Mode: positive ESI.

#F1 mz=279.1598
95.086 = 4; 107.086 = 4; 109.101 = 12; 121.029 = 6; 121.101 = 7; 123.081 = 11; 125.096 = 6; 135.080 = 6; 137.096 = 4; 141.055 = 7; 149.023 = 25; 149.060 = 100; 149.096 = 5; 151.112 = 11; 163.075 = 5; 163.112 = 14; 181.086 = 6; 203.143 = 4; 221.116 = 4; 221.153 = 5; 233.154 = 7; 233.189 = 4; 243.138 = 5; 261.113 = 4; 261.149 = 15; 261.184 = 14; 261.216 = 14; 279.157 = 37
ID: Ion formula C16H23O4+; adduct and structure open. RT 5.7 min.
Peak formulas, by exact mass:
- m/z 95.086 C7H11+
- m/z 109.101 C8H13+
- m/z 121.029 C7H5O2+
- m/z 121.101 C9H13+
- m/z 123.081 C8H11O+
- m/z 125.096 C8H13O+
- m/z 135.080 C9H11O+
- m/z 137.096 C9H13O+
- m/z 141.055 C7H9O3+
- m/z 149.023 C8H5O3+
- m/z 149.060 C9H9O2+
- m/z 149.096 C10H13O+
- m/z 151.112 C10H15O+
- m/z 163.075 C10H11O2+
- m/z 163.112 C11H15O+
- m/z 181.086 C10H13O3+
- m/z 203.143 C14H19O+
- m/z 221.153 C14H21O2+
- m/z 233.154 C15H21O2+
- m/z 243.138 C16H19O2+
- m/z 261.149 C16H21O3+
- m/z 279.157 C16H23O4+ (precursor)

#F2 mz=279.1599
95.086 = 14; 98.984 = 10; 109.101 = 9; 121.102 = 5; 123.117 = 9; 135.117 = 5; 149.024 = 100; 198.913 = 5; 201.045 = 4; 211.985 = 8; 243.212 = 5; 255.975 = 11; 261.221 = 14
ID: Likely formula C16H22O4 ([M+H]+, ion C16H23O4+). Class: Benzene and substituted derivatives. RT 1.1 min.
Possible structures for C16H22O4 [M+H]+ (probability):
- Dibutyl phthalate, CCCCOC(=O)c1ccccc1C(=O)OCCCC: 0.30
- Diisobutyl phthalate, CC(C)COC(=O)c1ccccc1C(=O)OCC(C)C: 0.05
- none of these: 0.65
Peak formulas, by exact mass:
- m/z 95.086 C7H11+
- m/z 109.101 C8H13+
- m/z 121.102 C9H13+
- m/z 123.117 C9H15+
- m/z 135.117 C10H15+
- m/z 149.024 C8H5O3+

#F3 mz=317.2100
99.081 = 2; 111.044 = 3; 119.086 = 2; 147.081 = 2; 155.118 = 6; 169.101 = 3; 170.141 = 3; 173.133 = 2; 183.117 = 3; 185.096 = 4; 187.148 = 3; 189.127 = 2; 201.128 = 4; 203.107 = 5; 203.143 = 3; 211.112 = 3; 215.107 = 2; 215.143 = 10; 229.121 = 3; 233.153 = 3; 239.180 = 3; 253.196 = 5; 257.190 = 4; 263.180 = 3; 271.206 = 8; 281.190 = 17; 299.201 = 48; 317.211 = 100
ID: Ion formula C20H29O3+; adduct and structure open. RT 4.9 min.
Peak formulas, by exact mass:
- m/z 99.081 C6H11O+
- m/z 111.044 C6H7O2+
- m/z 119.086 C9H11+
- m/z 147.081 C10H11O+
- m/z 169.101 C13H13+
- m/z 173.133 C13H17+
- m/z 183.117 C14H15+
- m/z 185.096 C13H13O+
- m/z 187.148 C14H19+
- m/z 189.127 C13H17O+
- m/z 201.128 C14H17O+
- m/z 203.107 C13H15O2+
- m/z 203.143 C14H19O+
- m/z 215.107 C14H15O2+
- m/z 215.143 C15H19O+
- m/z 229.121 C15H17O2+
- m/z 233.153 C15H21O2+
- m/z 239.180 C18H23+
- m/z 253.196 C19H25+
- m/z 257.190 C18H25O+
- m/z 263.180 C20H23+
- m/z 271.206 C19H27O+
- m/z 281.190 C20H25O+
- m/z 299.201 C20H27O2+
- m/z 317.211 C20H29O3+ (precursor)

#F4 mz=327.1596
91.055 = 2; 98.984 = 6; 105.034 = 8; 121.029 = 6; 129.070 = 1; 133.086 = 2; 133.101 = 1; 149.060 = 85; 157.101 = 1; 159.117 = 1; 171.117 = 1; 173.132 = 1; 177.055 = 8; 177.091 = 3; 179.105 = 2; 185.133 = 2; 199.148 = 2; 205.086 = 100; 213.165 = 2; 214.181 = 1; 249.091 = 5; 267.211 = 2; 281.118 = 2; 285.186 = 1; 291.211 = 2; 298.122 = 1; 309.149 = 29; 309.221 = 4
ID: Ion formula C20H23O4+; adduct and structure open. Class: Organooxygen compounds. RT 9.7 min.
Peak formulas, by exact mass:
- m/z 105.034 C7H5O+
- m/z 121.029 C7H5O2+
- m/z 149.060 C9H9O2+
- m/z 177.055 C10H9O3+
- m/z 205.086 C12H13O3+
- m/z 249.091 C17H13O2+
- m/z 309.149 C20H21O3+

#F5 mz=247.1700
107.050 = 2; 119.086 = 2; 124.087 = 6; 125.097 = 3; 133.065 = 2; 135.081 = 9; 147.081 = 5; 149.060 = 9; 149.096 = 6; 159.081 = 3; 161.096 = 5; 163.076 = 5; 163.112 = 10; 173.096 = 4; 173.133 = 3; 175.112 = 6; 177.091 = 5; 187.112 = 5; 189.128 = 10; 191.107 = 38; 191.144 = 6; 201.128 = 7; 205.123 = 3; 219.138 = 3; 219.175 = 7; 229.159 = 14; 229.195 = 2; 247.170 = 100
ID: Likely formula C16H22O2 ([M+H]+, ion C16H23O2+). RT 9.8 min.
Peak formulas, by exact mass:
- m/z 107.050 C7H7O+
- m/z 119.086 C9H11+
- m/z 125.097 C8H13O+
- m/z 133.065 C9H9O+
- m/z 135.081 C9H11O+
- m/z 147.081 C10H11O+
- m/z 149.060 C9H9O2+
- m/z 149.096 C10H13O+
- m/z 159.081 C11H11O+
- m/z 161.096 C11H13O+
- m/z 163.076 C10H11O2+
- m/z 163.112 C11H15O+
- m/z 173.096 C12H13O+
- m/z 173.133 C13H17+
- m/z 175.112 C12H15O+
- m/z 177.091 C11H13O2+
- m/z 187.112 C13H15O+
- m/z 189.128 C13H17O+
- m/z 191.107 C12H15O2+
- m/z 191.144 C13H19O+
- m/z 201.128 C14H17O+
- m/z 205.123 C13H17O2+
- m/z 219.138 C14H19O2+
- m/z 219.175 C15H23O+
- m/z 229.159 C16H21O+
- m/z 247.170 C16H23O2+ (precursor)

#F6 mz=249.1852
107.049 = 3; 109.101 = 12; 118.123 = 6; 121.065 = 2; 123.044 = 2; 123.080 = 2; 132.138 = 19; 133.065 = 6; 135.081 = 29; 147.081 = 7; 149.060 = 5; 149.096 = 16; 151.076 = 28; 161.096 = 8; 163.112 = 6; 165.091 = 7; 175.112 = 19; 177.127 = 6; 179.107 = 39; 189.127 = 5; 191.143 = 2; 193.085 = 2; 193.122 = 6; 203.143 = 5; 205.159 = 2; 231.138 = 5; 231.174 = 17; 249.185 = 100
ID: Likely formula C16H24O2 ([M+H]+, ion C16H25O2+). RT 9.9 min.
Peak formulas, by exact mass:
- m/z 107.049 C7H7O+
- m/z 109.101 C8H13+
- m/z 121.065 C8H9O+
- m/z 123.044 C7H7O2+
- m/z 123.080 C8H11O+
- m/z 133.065 C9H9O+
- m/z 135.081 C9H11O+
- m/z 147.081 C10H11O+
- m/z 149.060 C9H9O2+
- m/z 149.096 C10H13O+
- m/z 151.076 C9H11O2+
- m/z 161.096 C11H13O+
- m/z 163.112 C11H15O+
- m/z 165.091 C10H13O2+
- m/z 175.112 C12H15O+
- m/z 177.127 C12H17O+
- m/z 179.107 C11H15O2+
- m/z 189.127 C13H17O+
- m/z 191.143 C13H19O+
- m/z 193.122 C12H17O2+
- m/z 203.143 C14H19O+
- m/z 231.174 C16H23O+
- m/z 249.185 C16H25O2+ (precursor)

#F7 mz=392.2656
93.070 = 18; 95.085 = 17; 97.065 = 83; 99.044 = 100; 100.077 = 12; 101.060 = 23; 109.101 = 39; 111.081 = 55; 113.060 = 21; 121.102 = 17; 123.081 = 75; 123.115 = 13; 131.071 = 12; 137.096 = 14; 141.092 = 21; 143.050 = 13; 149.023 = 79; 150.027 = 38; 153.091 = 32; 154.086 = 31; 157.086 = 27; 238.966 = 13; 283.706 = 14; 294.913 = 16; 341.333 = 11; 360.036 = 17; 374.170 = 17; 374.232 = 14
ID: Ion formula C19H38NO7+; adduct and structure open. RT 4.5 min.
Peak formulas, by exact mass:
- m/z 93.070 C7H9+
- m/z 95.085 C7H11+
- m/z 97.065 C6H9O+
- m/z 99.044 C5H7O2+
- m/z 101.060 C5H9O2+
- m/z 109.101 C8H13+
- m/z 111.081 C7H11O+
- m/z 113.060 C6H9O2+
- m/z 121.102 C9H13+
- m/z 123.081 C8H11O+
- m/z 131.071 C6H11O3+
- m/z 137.096 C9H13O+
- m/z 141.092 C8H13O2+
- m/z 143.050 C10H7O+
- m/z 149.023 C8H5O3+
- m/z 153.091 C9H13O2+
- m/z 154.086 C8H12NO2+
- m/z 157.086 C8H13O3+

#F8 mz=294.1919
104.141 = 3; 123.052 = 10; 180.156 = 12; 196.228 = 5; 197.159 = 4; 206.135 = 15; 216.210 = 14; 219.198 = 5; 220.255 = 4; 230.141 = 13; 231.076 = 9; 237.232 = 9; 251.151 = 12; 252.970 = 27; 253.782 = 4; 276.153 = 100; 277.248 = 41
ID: Unknown. RT 0.7 min.

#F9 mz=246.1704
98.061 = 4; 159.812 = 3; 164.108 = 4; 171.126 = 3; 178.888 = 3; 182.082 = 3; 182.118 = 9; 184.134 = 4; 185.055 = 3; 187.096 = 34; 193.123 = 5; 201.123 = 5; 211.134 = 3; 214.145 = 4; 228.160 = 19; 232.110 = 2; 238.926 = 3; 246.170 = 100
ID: Tentative composition C12H24NO4+. RT 4.4 min.
Peak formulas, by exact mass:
- m/z 98.061 C5H8NO+
- m/z 164.108 C10H14NO+
- m/z 182.118 C10H16NO2+
- m/z 184.134 C10H18NO2+
- m/z 187.096 C9H15O4+
- m/z 193.123 C12H17O2+
- m/z 211.134 C12H19O3+
- m/z 214.145 C11H20NO3+
- m/z 228.160 C12H22NO3+
- m/z 246.170 C12H24NO4+ (precursor)

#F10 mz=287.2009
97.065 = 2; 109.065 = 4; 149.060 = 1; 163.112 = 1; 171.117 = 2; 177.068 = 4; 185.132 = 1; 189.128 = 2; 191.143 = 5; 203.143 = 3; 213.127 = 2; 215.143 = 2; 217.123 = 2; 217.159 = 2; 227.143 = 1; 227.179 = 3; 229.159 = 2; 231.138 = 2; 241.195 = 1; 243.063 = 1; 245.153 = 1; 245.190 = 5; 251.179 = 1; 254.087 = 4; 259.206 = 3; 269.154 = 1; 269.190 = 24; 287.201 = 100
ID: Ion formula C19H27O2+; adduct and structure open. RT 9.9 min.
Peak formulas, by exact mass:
- m/z 97.065 C6H9O+
- m/z 109.065 C7H9O+
- m/z 149.060 C9H9O2+
- m/z 163.112 C11H15O+
- m/z 171.117 C13H15+
- m/z 189.128 C13H17O+
- m/z 191.143 C13H19O+
- m/z 203.143 C14H19O+
- m/z 213.127 C15H17O+
- m/z 215.143 C15H19O+
- m/z 217.123 C14H17O2+
- m/z 217.159 C15H21O+
- m/z 227.179 C17H23+
- m/z 229.159 C16H21O+
- m/z 231.138 C15H19O2+
- m/z 241.195 C18H25+
- m/z 245.153 C16H21O2+
- m/z 245.190 C17H25O+
- m/z 259.206 C18H27O+
- m/z 269.190 C19H25O+
- m/z 287.201 C19H27O2+ (precursor)

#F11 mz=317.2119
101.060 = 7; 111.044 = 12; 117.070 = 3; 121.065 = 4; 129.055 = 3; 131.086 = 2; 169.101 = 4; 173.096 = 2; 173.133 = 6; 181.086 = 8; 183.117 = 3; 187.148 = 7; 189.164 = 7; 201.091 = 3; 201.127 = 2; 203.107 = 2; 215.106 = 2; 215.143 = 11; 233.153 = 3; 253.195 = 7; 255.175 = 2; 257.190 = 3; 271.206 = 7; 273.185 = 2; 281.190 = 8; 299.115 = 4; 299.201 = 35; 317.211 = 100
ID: Ion formula C20H29O3+; adduct and structure open. RT 3.8 min.
Peak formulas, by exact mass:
- m/z 101.060 C5H9O2+
- m/z 111.044 C6H7O2+
- m/z 117.070 C9H9+
- m/z 121.065 C8H9O+
- m/z 129.055 C6H9O3+
- m/z 131.086 C10H11+
- m/z 169.101 C13H13+
- m/z 173.096 C12H13O+
- m/z 173.133 C13H17+
- m/z 181.086 C10H13O3+
- m/z 183.117 C14H15+
- m/z 187.148 C14H19+
- m/z 189.164 C14H21+
- m/z 201.091 C13H13O2+
- m/z 201.127 C14H17O+
- m/z 203.107 C13H15O2+
- m/z 215.106 C14H15O2+
- m/z 215.143 C15H19O+
- m/z 233.153 C15H21O2+
- m/z 253.195 C19H25+
- m/z 255.175 C18H23O+
- m/z 257.190 C18H25O+
- m/z 271.206 C19H27O+
- m/z 273.185 C18H25O2+
- m/z 281.190 C20H25O+
- m/z 299.201 C20H27O2+
- m/z 317.211 C20H29O3+ (precursor)

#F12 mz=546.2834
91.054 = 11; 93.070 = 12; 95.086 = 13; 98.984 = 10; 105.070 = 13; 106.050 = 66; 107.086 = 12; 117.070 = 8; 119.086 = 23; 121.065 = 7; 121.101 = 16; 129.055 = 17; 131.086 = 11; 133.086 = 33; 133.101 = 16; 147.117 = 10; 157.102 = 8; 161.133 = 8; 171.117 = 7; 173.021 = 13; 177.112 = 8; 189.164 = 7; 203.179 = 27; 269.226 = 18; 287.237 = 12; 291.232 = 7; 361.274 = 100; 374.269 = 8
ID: Lipid LPS 20:4 (C26H44NO9P, [M+H]+); chains and positions are not fixed. RT 2.8 min.
Peak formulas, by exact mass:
- m/z 91.054 C7H7+
- m/z 93.070 C7H9+
- m/z 95.086 C7H11+
- m/z 98.984 H4O4P+
- m/z 105.070 C8H9+
- m/z 106.050 C3H8NO3+
- m/z 107.086 C8H11+
- m/z 117.070 C9H9+
- m/z 119.086 C9H11+
- m/z 121.065 C8H9O+
- m/z 121.101 C9H13+
- m/z 129.055 C6H9O3+
- m/z 131.086 C10H11+
- m/z 133.086 C6H13O3+
- m/z 133.101 C10H13+
- m/z 147.117 C11H15+
- m/z 157.102 C12H13+
- m/z 161.133 C12H17+
- m/z 171.117 C13H15+
- m/z 173.021 C3H10O6P+
- m/z 177.112 C8H17O4+
- m/z 189.164 C14H21+
- m/z 203.179 C15H23+
- m/z 269.226 C20H29+
- m/z 287.237 C20H31O+
- m/z 291.232 C19H31O2+
- m/z 361.274 C23H37O3+
- m/z 374.269 C23H36NO3+

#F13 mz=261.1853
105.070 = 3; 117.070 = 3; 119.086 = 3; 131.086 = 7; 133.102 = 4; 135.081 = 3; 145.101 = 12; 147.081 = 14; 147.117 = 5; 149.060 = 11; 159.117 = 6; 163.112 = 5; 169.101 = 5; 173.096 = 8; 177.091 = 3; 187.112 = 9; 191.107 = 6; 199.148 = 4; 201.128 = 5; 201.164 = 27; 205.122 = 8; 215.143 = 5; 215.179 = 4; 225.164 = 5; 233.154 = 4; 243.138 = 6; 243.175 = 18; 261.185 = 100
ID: Ion formula C17H25O2+; adduct and structure open. RT 6.4 min.
Peak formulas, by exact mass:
- m/z 105.070 C8H9+
- m/z 117.070 C9H9+
- m/z 119.086 C9H11+
- m/z 131.086 C10H11+
- m/z 133.102 C10H13+
- m/z 135.081 C9H11O+
- m/z 145.101 C11H13+
- m/z 147.081 C10H11O+
- m/z 147.117 C11H15+
- m/z 149.060 C9H9O2+
- m/z 159.117 C12H15+
- m/z 163.112 C11H15O+
- m/z 173.096 C12H13O+
- m/z 177.091 C11H13O2+
- m/z 187.112 C13H15O+
- m/z 191.107 C12H15O2+
- m/z 199.148 C15H19+
- m/z 201.128 C14H17O+
- m/z 201.164 C15H21+
- m/z 205.122 C13H17O2+
- m/z 215.143 C15H19O+
- m/z 215.179 C16H23+
- m/z 225.164 C17H21+
- m/z 233.154 C15H21O2+
- m/z 243.175 C17H23O+
- m/z 261.185 C17H25O2+ (precursor)

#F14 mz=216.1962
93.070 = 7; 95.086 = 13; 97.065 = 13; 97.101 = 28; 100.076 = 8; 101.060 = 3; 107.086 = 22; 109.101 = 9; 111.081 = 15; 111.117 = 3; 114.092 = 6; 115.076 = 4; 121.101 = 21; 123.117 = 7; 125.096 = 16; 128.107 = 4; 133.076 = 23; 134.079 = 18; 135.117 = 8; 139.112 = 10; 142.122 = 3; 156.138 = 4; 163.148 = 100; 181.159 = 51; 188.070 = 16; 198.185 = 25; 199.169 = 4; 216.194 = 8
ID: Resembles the [M+H]+ spectrum of 3-hydroxylauric acid (CCCCCCCCCC(O)CC(=O)O, m/z 217.1798); the precursor differs by +HN -O. Formula C12H25NO2, [M+H]+. The scaffold is a hypothesis. RT 5.1 min.
Peak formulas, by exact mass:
- m/z 93.070 C7H9+
- m/z 95.086 C7H11+
- m/z 97.065 C6H9O+
- m/z 97.101 C7H13+
- m/z 100.076 C5H10NO+
- m/z 101.060 C5H9O2+
- m/z 107.086 C8H11+
- m/z 109.101 C8H13+
- m/z 111.081 C7H11O+
- m/z 111.117 C8H15+
- m/z 114.092 C6H12NO+
- m/z 115.076 C6H11O2+
- m/z 121.101 C9H13+
- m/z 123.117 C9H15+
- m/z 128.107 C7H14NO+
- m/z 135.117 C10H15+
- m/z 139.112 C9H15O+
- m/z 142.122 C8H16NO+
- m/z 156.138 C9H18NO+
- m/z 163.148 C12H19+
- m/z 181.159 C12H21O+
- m/z 198.185 C12H24NO+
- m/z 199.169 C12H23O2+
- m/z 216.194 C12H26NO2+ (precursor)

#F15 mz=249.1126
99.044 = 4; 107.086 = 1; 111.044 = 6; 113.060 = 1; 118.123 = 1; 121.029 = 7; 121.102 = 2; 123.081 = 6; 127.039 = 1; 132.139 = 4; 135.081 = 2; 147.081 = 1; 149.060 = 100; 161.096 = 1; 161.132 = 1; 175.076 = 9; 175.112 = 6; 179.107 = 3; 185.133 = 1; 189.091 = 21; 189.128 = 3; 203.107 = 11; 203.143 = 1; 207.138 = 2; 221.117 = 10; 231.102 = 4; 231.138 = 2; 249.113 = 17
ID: Ion formula C14H17O4+; adduct and structure open. RT 5.9 min.
Peak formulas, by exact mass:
- m/z 99.044 C5H7O2+
- m/z 111.044 C6H7O2+
- m/z 121.029 C7H5O2+
- m/z 123.081 C8H11O+
- m/z 149.060 C9H9O2+
- m/z 175.076 C11H11O2+
- m/z 175.112 C12H15O+
- m/z 189.091 C12H13O2+
- m/z 203.107 C13H15O2+
- m/z 221.117 C13H17O3+
- m/z 231.102 C14H15O3+
- m/z 249.113 C14H17O4+ (precursor)

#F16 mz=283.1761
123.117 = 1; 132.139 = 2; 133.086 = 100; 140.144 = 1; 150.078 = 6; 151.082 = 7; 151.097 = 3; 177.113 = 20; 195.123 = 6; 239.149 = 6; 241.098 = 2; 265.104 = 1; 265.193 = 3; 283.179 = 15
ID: Hexaethylene glycol, OCCOCCOCCOCCOCCOCCO; C12H26O7, [M+H]+. No standard was run. Class: Organooxygen compounds. RT 3.7 min.
Possible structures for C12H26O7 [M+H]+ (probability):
- Hexaethylene glycol, OCCOCCOCCOCCOCCOCCO: 0.95
- none of these: 0.05
Peak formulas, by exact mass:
- m/z 133.086 C6H13O3+
- m/z 177.113 C8H17O4+
- m/z 195.123 C8H19O5+
- m/z 239.149 C10H23O6+

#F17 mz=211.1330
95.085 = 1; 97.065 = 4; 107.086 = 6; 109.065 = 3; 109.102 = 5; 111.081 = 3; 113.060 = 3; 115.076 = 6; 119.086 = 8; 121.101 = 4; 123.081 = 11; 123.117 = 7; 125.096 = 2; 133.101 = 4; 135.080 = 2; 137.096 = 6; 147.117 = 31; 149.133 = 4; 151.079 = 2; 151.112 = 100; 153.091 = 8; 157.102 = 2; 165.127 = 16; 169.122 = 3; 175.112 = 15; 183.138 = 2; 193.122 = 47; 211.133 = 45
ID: Likely formula C12H18O3 ([M+H]+, ion C12H19O3+). RT 4.7 min.
Peak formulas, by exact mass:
- m/z 107.086 C8H11+
- m/z 109.102 C8H13+
- m/z 115.076 C6H11O2+
- m/z 119.086 C9H11+
- m/z 123.081 C8H11O+
- m/z 123.117 C9H15+
- m/z 137.096 C9H13O+
- m/z 147.117 C11H15+
- m/z 151.112 C10H15O+
- m/z 153.091 C9H13O2+
- m/z 165.127 C11H17O+
- m/z 175.112 C12H15O+
- m/z 193.122 C12H17O2+
- m/z 211.133 C12H19O3+ (precursor)

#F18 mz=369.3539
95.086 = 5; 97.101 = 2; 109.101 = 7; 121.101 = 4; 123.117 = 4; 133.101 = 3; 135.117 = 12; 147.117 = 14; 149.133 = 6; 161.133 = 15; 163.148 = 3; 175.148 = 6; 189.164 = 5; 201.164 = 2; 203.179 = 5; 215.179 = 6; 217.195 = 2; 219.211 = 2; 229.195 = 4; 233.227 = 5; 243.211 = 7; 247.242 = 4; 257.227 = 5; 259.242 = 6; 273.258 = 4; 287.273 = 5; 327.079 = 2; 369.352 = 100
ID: Ion formula C27H45+; adduct and structure open. RT 0.2 min.
Peak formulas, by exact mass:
- m/z 95.086 C7H11+
- m/z 97.101 C7H13+
- m/z 109.101 C8H13+
- m/z 121.101 C9H13+
- m/z 123.117 C9H15+
- m/z 133.101 C10H13+
- m/z 135.117 C10H15+
- m/z 147.117 C11H15+
- m/z 149.133 C11H17+
- m/z 161.133 C12H17+
- m/z 163.148 C12H19+
- m/z 175.148 C13H19+
- m/z 189.164 C14H21+
- m/z 201.164 C15H21+
- m/z 203.179 C15H23+
- m/z 215.179 C16H23+
- m/z 217.195 C16H25+
- m/z 219.211 C16H27+
- m/z 229.195 C17H25+
- m/z 233.227 C17H29+
- m/z 243.211 C18H27+
- m/z 247.242 C18H31+
- m/z 257.227 C19H29+
- m/z 259.242 C19H31+
- m/z 273.258 C20H33+
- m/z 287.273 C21H35+
- m/z 369.352 C27H45+ (precursor)

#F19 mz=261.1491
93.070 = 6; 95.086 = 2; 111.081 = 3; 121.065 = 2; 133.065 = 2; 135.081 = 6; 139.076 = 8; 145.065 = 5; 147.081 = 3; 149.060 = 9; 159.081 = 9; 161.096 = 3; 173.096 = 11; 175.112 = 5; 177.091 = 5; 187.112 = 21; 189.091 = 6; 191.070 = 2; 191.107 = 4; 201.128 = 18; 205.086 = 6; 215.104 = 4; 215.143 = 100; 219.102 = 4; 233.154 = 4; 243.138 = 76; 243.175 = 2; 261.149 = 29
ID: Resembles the [M+H-H2O]+ spectrum of parthenolide (C=C1C(=O)OC2C1CCC(C)=CCCC1(C)OC21, m/z 231.1380); the precursor differs by +CH2O. Ion formula C16H21O3+. The scaffold is a hypothesis. RT 9.8 min.
Peak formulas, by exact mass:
- m/z 93.070 C7H9+
- m/z 95.086 C7H11+
- m/z 111.081 C7H11O+
- m/z 121.065 C8H9O+
- m/z 133.065 C9H9O+
- m/z 135.081 C9H11O+
- m/z 147.081 C10H11O+
- m/z 149.060 C9H9O2+
- m/z 159.081 C11H11O+
- m/z 161.096 C11H13O+
- m/z 173.096 C12H13O+
- m/z 175.112 C12H15O+
- m/z 177.091 C11H13O2+
- m/z 187.112 C13H15O+
- m/z 189.091 C12H13O2+
- m/z 191.070 C11H11O3+
- m/z 191.107 C12H15O2+
- m/z 201.128 C14H17O+
- m/z 205.086 C12H13O3+
- m/z 215.143 C15H19O+
- m/z 219.102 C13H15O3+
- m/z 233.154 C15H21O2+
- m/z 243.138 C16H19O2+
- m/z 261.149 C16H21O3+ (precursor)

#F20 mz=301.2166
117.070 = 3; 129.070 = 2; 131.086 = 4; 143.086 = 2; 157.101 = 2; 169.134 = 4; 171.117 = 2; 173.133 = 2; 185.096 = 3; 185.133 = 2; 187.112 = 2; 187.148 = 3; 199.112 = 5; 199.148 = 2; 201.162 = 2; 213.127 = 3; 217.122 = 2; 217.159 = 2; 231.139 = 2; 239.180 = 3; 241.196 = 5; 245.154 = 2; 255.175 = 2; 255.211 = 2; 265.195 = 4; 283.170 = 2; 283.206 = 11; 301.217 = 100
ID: Ion formula C20H29O2+; adduct and structure open. RT 7.2 min.
Possible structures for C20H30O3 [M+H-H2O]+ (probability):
- CCCCCC=CC=C1C=CC(O)C1CC=CCCCC(=O)O: 0.04
- CCCCCC(O)C=CC=CCC=CC=CC1CCCC(=O)O1: 0.04
- none of these: 0.92
Peak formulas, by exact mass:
- m/z 117.070 C9H9+
- m/z 129.070 C10H9+
- m/z 131.086 C10H11+
- m/z 143.086 C11H11+
- m/z 157.101 C12H13+
- m/z 171.117 C13H15+
- m/z 173.133 C13H17+
- m/z 185.096 C13H13O+
- m/z 185.133 C14H17+
- m/z 187.112 C13H15O+
- m/z 187.148 C14H19+
- m/z 199.112 C14H15O+
- m/z 199.148 C15H19+
- m/z 201.162 C15H21+
- m/z 213.127 C15H17O+
- m/z 217.122 C14H17O2+
- m/z 217.159 C15H21O+
- m/z 231.139 C15H19O2+
- m/z 239.180 C18H23+
- m/z 241.196 C18H25+
- m/z 245.154 C16H21O2+
- m/z 255.175 C18H23O+
- m/z 255.211 C19H27+
- m/z 265.195 C20H25+
- m/z 283.206 C20H27O+
- m/z 301.217 C20H29O2+ (precursor)

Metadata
Organism or sample type: Mus musculus; MERS coronavirus
Mass spectrometer: LTQ Orbitrap Velos
Study design: Lipidomics of lungs from hDPP4 transgenic mice infected with mouse-adapted icMERS-CoV at two doses, compared with mock-infected controls, sampled on days 2, 4 and 7. The study is part of a multi-omics compendium of host responses to viral infection.
Run details: time: day 2; method: lipidomics LC-MS/MS positive mode, LTQ Orbitrap Velos, HSS T3; dose: 5x10^4 pfu; treatment: icMERS-CoV MA1 infection, 5x10^4 pfu; strain: C57BL/6J-hDPP4; material: lung
Project: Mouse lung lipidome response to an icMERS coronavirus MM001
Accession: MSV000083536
